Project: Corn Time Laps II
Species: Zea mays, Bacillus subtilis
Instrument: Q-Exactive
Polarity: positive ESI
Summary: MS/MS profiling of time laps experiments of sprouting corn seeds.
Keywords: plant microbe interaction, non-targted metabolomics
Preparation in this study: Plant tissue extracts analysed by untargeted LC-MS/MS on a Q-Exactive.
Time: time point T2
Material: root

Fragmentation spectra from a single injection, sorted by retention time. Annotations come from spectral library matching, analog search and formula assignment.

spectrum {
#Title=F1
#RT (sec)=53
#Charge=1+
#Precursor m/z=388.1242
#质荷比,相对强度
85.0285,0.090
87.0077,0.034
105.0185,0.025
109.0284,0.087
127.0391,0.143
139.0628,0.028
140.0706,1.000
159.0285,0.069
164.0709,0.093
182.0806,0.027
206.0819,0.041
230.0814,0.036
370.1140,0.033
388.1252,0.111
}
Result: Ion C16H22NO10+, likely [M+H]+ of C16H21NO10; structure open. Estimated probability 0.99.
Peak assignments: 388.1252 C16H22NO10+ precursor; 206.0819 C11H12NO3+; 164.0709 C9H10NO2+; 159.0285 C6H7O5+; 140.0706 C7H10NO2+; 127.0391 C6H7O3+; 109.0284 C6H5O2+; 85.0285 C4H5O2+

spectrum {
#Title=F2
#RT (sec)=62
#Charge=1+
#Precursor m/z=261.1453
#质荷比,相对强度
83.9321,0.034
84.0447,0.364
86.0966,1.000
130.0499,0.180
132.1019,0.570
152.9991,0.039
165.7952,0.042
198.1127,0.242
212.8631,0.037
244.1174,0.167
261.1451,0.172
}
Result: Putatively gamma-Glutamylleucine (C11H20N2O5, [M+H]+): CC(C)CC(N=C(O)CCC(N)C(=O)O)C(=O)O No standard was run, so an isomer is possible.
Peak assignments: 261.1451 C11H21N2O5+ precursor; 244.1174 C11H18NO5+ loss of NH3; 198.1127 C10H16NO3+ loss of CH5NO2; 132.1019 C6H14NO2+; 130.0499 C5H8NO3+; 86.0966 C5H12N+; 84.0447 C4H6NO+

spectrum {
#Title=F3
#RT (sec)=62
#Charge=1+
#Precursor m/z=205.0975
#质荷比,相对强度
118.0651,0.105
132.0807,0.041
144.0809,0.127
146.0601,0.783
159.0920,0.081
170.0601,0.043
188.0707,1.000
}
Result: Putatively Tryptophan (C11H12N2O2, [M+H]+): c12ccccc1[nH]cc2CC(N)C(=O)O The isomer O=C(O)CNCc1c[nH]c2ccccc12 fits about as well.
Peak assignments: 188.0707 C11H10NO2+ loss of NH3; 170.0601 C11H8NO+ loss of H2O + NH3; 159.0920 C10H11N2+ loss of CH2O2; 146.0601 C9H8NO+ loss of C2H5NO; 144.0809 C10H10N+ loss of CH3NO2; 132.0807 C9H10N+ loss of C2H3NO2; 118.0651 C8H8N+ loss of C3H5NO2

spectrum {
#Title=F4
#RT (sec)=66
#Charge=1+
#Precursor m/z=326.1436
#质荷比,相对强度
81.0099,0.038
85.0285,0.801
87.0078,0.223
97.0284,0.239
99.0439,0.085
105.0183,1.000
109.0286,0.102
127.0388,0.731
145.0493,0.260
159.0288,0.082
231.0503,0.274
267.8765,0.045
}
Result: Ion C12H24NO9+, likely [M+NH4]+ of C12H20O9; structure open. Estimated probability 0.99.
Structure candidates for C12H20O9 [M+NH4]+, most likely first: 0.15 CC(C)OC1OC(COC(=O)CC(=O)O)C(O)C(O)C1O (in silico); 0.07 CCCOC1OC(COC(=O)CC(=O)O)C(O)C(O)C1O (in silico); 0.78 other
Peak assignments: 231.0503 C9H11O7+ loss of C3H13NO2; 159.0288 C6H7O5+; 145.0493 C6H9O4+; 127.0388 C6H7O3+; 109.0286 C6H5O2+; 105.0183 C3H5O4+; 99.0439 C5H7O2+; 97.0284 C5H5O2+; 87.0078 C3H3O3+; 85.0285 C4H5O2+

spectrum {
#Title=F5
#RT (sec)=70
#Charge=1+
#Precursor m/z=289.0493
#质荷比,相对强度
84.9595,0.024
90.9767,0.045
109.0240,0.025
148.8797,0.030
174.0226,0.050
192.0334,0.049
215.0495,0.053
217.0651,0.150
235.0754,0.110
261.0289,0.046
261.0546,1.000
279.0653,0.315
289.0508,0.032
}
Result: No confident match or formula.

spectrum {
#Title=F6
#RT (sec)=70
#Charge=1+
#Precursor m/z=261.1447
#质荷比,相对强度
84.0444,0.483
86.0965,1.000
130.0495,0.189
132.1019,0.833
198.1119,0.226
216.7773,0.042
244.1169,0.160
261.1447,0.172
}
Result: C11H20N2O5, seen as [M+H]+. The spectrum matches gamma-Glutamylleucine, CC(C)CC(N=C(O)CCC(N)C(=O)O)C(=O)O (MSI level 2). Stereochemistry is not determined.
Peak assignments: 261.1447 C11H21N2O5+ precursor; 244.1169 C11H18NO5+ loss of NH3; 198.1119 C10H16NO3+ loss of CH5NO2; 132.1019 C6H14NO2+; 130.0495 C5H8NO3+; 86.0965 C5H12N+; 84.0444 C4H6NO+

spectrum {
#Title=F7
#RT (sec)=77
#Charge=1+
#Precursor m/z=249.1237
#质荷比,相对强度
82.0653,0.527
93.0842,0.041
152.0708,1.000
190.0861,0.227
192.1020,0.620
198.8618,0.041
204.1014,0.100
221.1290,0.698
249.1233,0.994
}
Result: Ion C13H17N2O3+, likely [M+H]+ of C13H16N2O3; structure open. Estimated probability 0.76.
Peak assignments: 249.1233 C13H17N2O3+ precursor; 221.1290 C12H17N2O2+ loss of CO; 204.1014 C12H14NO2+ loss of CH3NO; 192.1020 C11H14NO2+ loss of C2H3NO; 190.0861 C11H12NO2+ loss of C2H5NO; 152.0708 C8H10NO2+ loss of C5H7NO; 82.0653 C5H8N+

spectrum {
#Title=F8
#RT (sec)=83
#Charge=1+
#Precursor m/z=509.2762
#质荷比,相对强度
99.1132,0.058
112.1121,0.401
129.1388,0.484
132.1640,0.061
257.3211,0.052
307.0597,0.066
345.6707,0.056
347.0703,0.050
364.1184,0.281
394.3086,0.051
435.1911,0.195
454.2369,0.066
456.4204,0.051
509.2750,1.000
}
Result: Ion C28H37N4O5+, likely [M+H]+ of C28H36N4O5; structure open. Estimated probability 0.94.
Peak assignments: 509.2750 C28H37N4O5+ precursor; 454.2369 C28H30N4O2+•; 435.1911 C25H27N2O5+ loss of C3H10N2; 364.1184 C21H18NO5+; 307.0597 C18H11O5+; 129.1388 C7H17N2+; 112.1121 C7H14N+

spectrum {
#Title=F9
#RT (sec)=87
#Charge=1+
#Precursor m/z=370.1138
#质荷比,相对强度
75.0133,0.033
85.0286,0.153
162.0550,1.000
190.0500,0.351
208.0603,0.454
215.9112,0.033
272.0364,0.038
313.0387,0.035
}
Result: Composition C16H20NO9+; not identified further. Estimated probability 1.00.
Peak assignments: 208.0603 C10H10NO4+; 190.0500 C10H8NO3+; 162.0550 C9H8NO2+; 85.0286 C4H5O2+

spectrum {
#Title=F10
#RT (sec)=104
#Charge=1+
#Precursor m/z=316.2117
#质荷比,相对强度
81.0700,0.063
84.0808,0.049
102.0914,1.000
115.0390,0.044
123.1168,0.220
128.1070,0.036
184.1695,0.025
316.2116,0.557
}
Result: Ion C16H30NO5+, likely [M+H]+ of C16H29NO5; structure open. Likely class: Fatty Acyls. Estimated probability 0.91.
Structure candidates for C16H29NO5 [M+H]+, most likely first: 0.11 COC(=O)CCC(=O)OCCN1C(C)(C)CC(O)CC1(C)C; 0.03 CC1(C)CC(OC(=O)CCCC(=O)O)CC(C)(C)N1CCO (in silico); 0.03 COC(=O)CCC(=O)OC1CC(C)(C)N(CCO)C(C)(C)C1 (in silico); 0.83 other
Peak assignments: 316.2116 C16H30NO5+ precursor; 123.1168 C9H15+; 115.0390 C5H7O3+; 102.0914 C5H12NO+; 84.0808 C5H10N+; 81.0700 C6H9+

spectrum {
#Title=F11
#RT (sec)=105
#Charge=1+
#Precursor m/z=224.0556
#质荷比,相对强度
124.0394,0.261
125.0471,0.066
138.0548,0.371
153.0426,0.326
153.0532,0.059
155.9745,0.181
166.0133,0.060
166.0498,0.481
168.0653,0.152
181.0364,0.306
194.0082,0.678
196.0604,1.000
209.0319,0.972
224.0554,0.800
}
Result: Best ion formula, uncertain: C10H10NO5+. Estimated probability 0.81.
Peak assignments: 224.0554 C10H10NO5+ precursor; 209.0319 C9H7NO5+•; 196.0604 C9H10NO4+ loss of CO; 181.0364 C8H7NO4+•; 168.0653 C8H10NO3+ loss of C2O2; 166.0498 C8H8NO3+ loss of C2H2O2; 166.0133 C7H4NO4+ loss of C3H6O; 153.0426 C7H7NO3+•; 138.0548 C7H8NO2+ loss of C3H2O3; 124.0394 C6H6NO2+

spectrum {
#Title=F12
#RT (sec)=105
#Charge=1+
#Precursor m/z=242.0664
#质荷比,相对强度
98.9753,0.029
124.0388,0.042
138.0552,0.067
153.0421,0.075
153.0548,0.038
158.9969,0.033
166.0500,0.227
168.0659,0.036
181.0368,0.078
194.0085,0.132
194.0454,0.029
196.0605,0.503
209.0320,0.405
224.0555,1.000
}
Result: Best ion formula, uncertain: C10H12NO6+. Estimated probability 0.68.
Peak assignments: 224.0555 C10H10NO5+ loss of H2O; 209.0320 C9H7NO5+•; 196.0605 C9H10NO4+ loss of CH2O2; 166.0500 C8H8NO3+ loss of C2H4O3; 138.0552 C7H8NO2+; 124.0388 C6H6NO2+

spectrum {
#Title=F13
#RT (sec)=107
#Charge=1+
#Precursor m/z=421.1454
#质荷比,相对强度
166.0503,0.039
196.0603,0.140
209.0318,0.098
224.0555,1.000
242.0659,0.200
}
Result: Ion C16H25N2O11+, likely [M+NH4]+ of C16H21NO11; structure open. Estimated probability 0.99.
Structure candidates for C16H21NO11 [M+NH4]+, most likely first: 0.30 COc1ccc2c(c1OC)OC(OC1OC(CO)C(O)C(O)C1O)C(=O)N2O; 0.70 other
Peak assignments: 242.0659 C10H12NO6+; 224.0555 C10H10NO5+; 196.0603 C9H10NO4+

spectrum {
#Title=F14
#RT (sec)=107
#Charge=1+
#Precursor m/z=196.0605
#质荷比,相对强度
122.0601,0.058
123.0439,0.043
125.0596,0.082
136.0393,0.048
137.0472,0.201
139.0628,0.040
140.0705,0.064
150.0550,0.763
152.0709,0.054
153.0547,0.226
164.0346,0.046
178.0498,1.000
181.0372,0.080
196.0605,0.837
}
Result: Composition C9H10NO4+; not identified further. Estimated probability 1.00.
Peak assignments: 196.0605 C9H10NO4+ precursor; 178.0498 C9H8NO3+ loss of H2O; 164.0346 C8H6NO3+ loss of CH4O; 153.0547 C8H9O3+ loss of HNCO; 152.0709 C8H10NO2+ loss of CO2; 150.0550 C8H8NO2+ loss of CH2O2; 140.0705 C7H10NO2+ loss of C2O2; 137.0472 C7H7NO2+•; 136.0393 C7H6NO2+ loss of C2H4O2; 125.0596 C7H9O2+ loss of C2HNO2; 123.0439 C7H7O2+ loss of C2H3NO2; 122.0601 C7H8NO+ loss of C2H2O3

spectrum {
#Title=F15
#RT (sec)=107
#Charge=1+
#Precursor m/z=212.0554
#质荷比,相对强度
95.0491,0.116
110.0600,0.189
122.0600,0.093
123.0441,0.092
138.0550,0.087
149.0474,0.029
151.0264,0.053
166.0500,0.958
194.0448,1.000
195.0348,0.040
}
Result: Composition C9H10NO5+; not identified further. Estimated probability 1.00.
Peak assignments: 194.0448 C9H8NO4+ loss of H2O; 166.0500 C8H8NO3+ loss of CH2O2; 138.0550 C7H8NO2+ loss of C2H2O3; 123.0441 C7H7O2+ loss of C2H3NO3; 122.0600 C7H8NO+ loss of C2H2O4; 110.0600 C6H8NO+; 95.0491 C6H7O+

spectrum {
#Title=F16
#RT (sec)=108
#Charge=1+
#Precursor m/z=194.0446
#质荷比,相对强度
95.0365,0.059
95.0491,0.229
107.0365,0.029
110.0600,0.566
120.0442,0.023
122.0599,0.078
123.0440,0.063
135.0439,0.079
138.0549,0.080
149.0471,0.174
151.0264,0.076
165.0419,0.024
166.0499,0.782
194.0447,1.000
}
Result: Composition C9H8NO4+; not identified further. May be an in-source fragment. Estimated probability 1.00.
Peak assignments: 194.0447 C9H8NO4+ precursor; 166.0499 C8H8NO3+ loss of CO; 149.0471 C8H7NO2+•; 138.0549 C7H8NO2+ loss of C2O2; 135.0439 C8H7O2+ loss of CHNO2; 123.0440 C7H7O2+ loss of C2HNO2; 122.0599 C7H8NO+ loss of C2O3; 110.0600 C6H8NO+ loss of C3O3; 95.0491 C6H7O+ loss of C3HNO3

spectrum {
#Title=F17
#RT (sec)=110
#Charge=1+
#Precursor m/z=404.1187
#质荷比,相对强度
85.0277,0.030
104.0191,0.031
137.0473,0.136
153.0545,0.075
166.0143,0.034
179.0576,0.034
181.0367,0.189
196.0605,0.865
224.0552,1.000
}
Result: Composition C16H22NO11+; not identified further. Estimated probability 1.00.
Peak assignments: 224.0552 C10H10NO5+; 196.0605 C9H10NO4+; 181.0367 C8H7NO4+•; 153.0545 C8H9O3+; 137.0473 C7H7NO2+•

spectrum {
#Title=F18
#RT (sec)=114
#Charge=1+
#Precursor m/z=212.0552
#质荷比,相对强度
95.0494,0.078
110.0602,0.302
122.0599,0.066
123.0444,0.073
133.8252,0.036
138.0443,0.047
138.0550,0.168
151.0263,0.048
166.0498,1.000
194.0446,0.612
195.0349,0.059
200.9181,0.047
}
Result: Composition C9H10NO5+; not identified further. Estimated probability 1.00.
Peak assignments: 194.0446 C9H8NO4+ loss of H2O; 166.0498 C8H8NO3+ loss of CH2O2; 138.0550 C7H8NO2+ loss of C2H2O3; 123.0444 C7H7O2+ loss of C2H3NO3; 122.0599 C7H8NO+ loss of C2H2O4; 110.0602 C6H8NO+; 95.0494 C6H7O+

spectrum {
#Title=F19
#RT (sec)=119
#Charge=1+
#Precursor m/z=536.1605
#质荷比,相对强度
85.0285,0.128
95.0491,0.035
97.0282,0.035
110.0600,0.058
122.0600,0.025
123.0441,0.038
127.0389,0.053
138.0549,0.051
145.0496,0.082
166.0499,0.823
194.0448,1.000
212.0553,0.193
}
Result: Composition C21H30NO15+; not identified further. Likely class: Benzoxazines. Estimated probability 1.00.
Peak assignments: 212.0553 C9H10NO5+; 194.0448 C9H8NO4+; 166.0499 C8H8NO3+; 145.0496 C6H9O4+; 138.0549 C7H8NO2+; 127.0389 C6H7O3+; 110.0600 C6H8NO+; 85.0285 C4H5O2+

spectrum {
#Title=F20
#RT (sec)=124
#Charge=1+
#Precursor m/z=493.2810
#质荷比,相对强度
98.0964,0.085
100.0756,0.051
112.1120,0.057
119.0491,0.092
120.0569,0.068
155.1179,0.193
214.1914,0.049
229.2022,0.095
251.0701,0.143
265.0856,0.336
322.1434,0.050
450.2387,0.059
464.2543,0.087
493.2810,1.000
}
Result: Composition C28H37N4O4+; not identified further. Likely class: 2-arylbenzofuran flavonoids. May be an in-source fragment. Estimated probability 0.98.
Peak assignments: 493.2810 C28H37N4O4+ precursor; 464.2543 C27H34N3O4+ loss of CH3N; 450.2387 C26H32N3O4+ loss of C2H5N; 322.1434 C20H20NO3+; 265.0856 C17H13O3+; 251.0701 C16H11O3+; 229.2022 C11H25N4O+; 214.1914 C11H24N3O+; 155.1179 C8H15N2O+; 120.0569 C8H8O+•; 119.0491 C8H7O+; 112.1120 C7H14N+; 100.0756 C5H10NO+; 98.0964 C6H12N+

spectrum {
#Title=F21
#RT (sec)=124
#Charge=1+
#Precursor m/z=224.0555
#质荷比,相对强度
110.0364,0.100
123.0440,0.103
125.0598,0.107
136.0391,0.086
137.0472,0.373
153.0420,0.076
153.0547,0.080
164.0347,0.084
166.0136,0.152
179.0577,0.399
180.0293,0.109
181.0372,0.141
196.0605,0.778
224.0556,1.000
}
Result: Composition C10H10NO5+; not identified further. May be an in-source fragment. Estimated probability 1.00.
Peak assignments: 224.0556 C10H10NO5+ precursor; 196.0605 C9H10NO4+ loss of CO; 181.0372 C8H7NO4+•; 180.0293 C8H6NO4+ loss of C2H4O; 179.0577 C9H9NO3+•; 166.0136 C7H4NO4+ loss of C3H6O; 164.0347 C8H6NO3+ loss of C2H4O2; 153.0547 C8H9O3+ loss of C2HNO2; 137.0472 C7H7NO2+•; 136.0391 C7H6NO2+ loss of C3H4O3; 125.0598 C7H9O2+ loss of C3HNO3; 123.0440 C7H7O2+; 110.0364 C6H6O2+•

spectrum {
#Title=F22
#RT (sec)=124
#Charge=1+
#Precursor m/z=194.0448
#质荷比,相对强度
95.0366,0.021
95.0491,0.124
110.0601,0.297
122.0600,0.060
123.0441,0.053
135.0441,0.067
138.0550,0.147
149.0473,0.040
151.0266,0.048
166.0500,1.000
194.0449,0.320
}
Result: Composition C9H8NO4+; not identified further. Estimated probability 1.00.
Peak assignments: 194.0449 C9H8NO4+ precursor; 166.0500 C8H8NO3+ loss of CO; 138.0550 C7H8NO2+ loss of C2O2; 135.0441 C8H7O2+ loss of CHNO2; 123.0441 C7H7O2+ loss of C2HNO2; 122.0600 C7H8NO+ loss of C2O3; 110.0601 C6H8NO+ loss of C3O3; 95.0491 C6H7O+ loss of C3HNO3

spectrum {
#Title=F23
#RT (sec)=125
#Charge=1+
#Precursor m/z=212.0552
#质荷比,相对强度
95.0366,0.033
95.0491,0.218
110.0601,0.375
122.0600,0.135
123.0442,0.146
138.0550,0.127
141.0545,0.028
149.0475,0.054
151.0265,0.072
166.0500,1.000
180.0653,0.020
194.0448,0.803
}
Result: Composition C9H10NO5+; not identified further. Estimated probability 1.00.
Peak assignments: 194.0448 C9H8NO4+ loss of H2O; 166.0500 C8H8NO3+ loss of CH2O2; 138.0550 C7H8NO2+ loss of C2H2O3; 123.0442 C7H7O2+ loss of C2H3NO3; 122.0600 C7H8NO+ loss of C2H2O4; 110.0601 C6H8NO+; 95.0491 C6H7O+

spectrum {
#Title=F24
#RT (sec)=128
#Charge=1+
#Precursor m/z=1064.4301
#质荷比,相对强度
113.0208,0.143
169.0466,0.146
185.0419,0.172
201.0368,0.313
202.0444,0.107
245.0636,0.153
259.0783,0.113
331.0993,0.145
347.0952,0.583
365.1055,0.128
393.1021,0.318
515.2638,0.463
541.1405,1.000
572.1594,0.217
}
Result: Unassigned.

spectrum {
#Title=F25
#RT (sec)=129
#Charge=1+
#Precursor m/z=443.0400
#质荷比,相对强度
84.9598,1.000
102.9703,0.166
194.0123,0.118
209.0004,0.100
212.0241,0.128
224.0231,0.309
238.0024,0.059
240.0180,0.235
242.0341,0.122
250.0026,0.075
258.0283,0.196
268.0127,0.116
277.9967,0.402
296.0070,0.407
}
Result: No annotation.

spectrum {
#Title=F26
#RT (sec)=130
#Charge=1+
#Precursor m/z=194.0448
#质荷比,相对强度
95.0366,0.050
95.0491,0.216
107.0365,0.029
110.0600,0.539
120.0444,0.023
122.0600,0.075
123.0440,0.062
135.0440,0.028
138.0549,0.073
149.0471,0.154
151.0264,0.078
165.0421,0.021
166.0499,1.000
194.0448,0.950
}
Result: Composition C9H8NO4+; not identified further. Estimated probability 1.00.
Peak assignments: 194.0448 C9H8NO4+ precursor; 166.0499 C8H8NO3+ loss of CO; 149.0471 C8H7NO2+•; 138.0549 C7H8NO2+ loss of C2O2; 123.0440 C7H7O2+ loss of C2HNO2; 122.0600 C7H8NO+ loss of C2O3; 110.0600 C6H8NO+ loss of C3O3; 95.0491 C6H7O+ loss of C3HNO3

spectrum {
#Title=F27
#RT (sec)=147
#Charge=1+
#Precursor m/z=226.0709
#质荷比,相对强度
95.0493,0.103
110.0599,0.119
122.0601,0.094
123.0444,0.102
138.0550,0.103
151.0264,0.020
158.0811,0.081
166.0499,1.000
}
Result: Composition C10H12NO5+; not identified further. Estimated probability 1.00.
Peak assignments: 166.0499 C8H8NO3+ loss of C2H4O2; 138.0550 C7H8NO2+ loss of C3H4O3; 123.0444 C7H7O2+; 122.0601 C7H8NO+; 110.0599 C6H8NO+; 95.0493 C6H7O+

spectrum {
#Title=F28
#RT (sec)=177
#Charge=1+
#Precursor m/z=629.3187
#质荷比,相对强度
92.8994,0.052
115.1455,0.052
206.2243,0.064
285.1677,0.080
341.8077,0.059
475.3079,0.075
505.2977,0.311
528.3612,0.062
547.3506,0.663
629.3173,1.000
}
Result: Not annotated.

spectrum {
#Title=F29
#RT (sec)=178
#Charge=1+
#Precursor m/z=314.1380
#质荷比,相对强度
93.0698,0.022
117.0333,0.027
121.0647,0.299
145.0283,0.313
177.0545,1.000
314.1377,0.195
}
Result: Putatively feruloyltyramine (C18H19NO4, [M+H]+): Oc1ccc(C=CC(=O)NCCc2ccc(O)cc2)cc1OC.
Peak assignments: 314.1377 C18H20NO4+ precursor; 177.0545 C10H9O3+ feruloyl acylium; 145.0283 C9H5O2+; 121.0647 C8H9O+ from *CCc1ccc(O)cc1; 117.0333 C8H5O+; 93.0698 C7H9+

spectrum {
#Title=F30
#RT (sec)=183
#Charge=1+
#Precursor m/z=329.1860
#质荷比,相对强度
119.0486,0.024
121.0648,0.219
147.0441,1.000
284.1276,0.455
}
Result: Composition C19H25N2O3+; not identified further. Estimated probability 0.99.
Peak assignments: 284.1276 C17H18NO3+ loss of C2H7N; 147.0441 C9H7O2+; 121.0648 C8H9O+

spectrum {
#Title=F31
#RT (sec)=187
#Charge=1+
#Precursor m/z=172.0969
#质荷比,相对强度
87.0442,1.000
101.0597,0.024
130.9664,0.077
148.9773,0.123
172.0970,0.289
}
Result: Composition C8H14NO3+; not identified further. May be an in-source fragment. Estimated probability 0.95.
Peak assignments: 172.0970 C8H14NO3+ precursor; 87.0442 C4H7O2+ loss of C4H7NO

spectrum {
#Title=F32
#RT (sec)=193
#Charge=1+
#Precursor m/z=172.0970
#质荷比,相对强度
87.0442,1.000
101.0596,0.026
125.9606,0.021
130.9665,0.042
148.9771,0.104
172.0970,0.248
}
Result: Composition C8H14NO3+; not identified further. May be an in-source fragment. Estimated probability 0.94.
Peak assignments: 172.0970 C8H14NO3+ precursor; 87.0442 C4H7O2+ loss of C4H7NO

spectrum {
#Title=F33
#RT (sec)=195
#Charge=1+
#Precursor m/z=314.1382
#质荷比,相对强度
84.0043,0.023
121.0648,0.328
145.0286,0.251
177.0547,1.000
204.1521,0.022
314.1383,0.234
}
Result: Composition C18H20NO4+; not identified further. Estimated probability 1.00.
Peak assignments: 314.1383 C18H20NO4+ precursor; 177.0547 C10H9O3+; 145.0286 C9H5O2+; 121.0648 C8H9O+
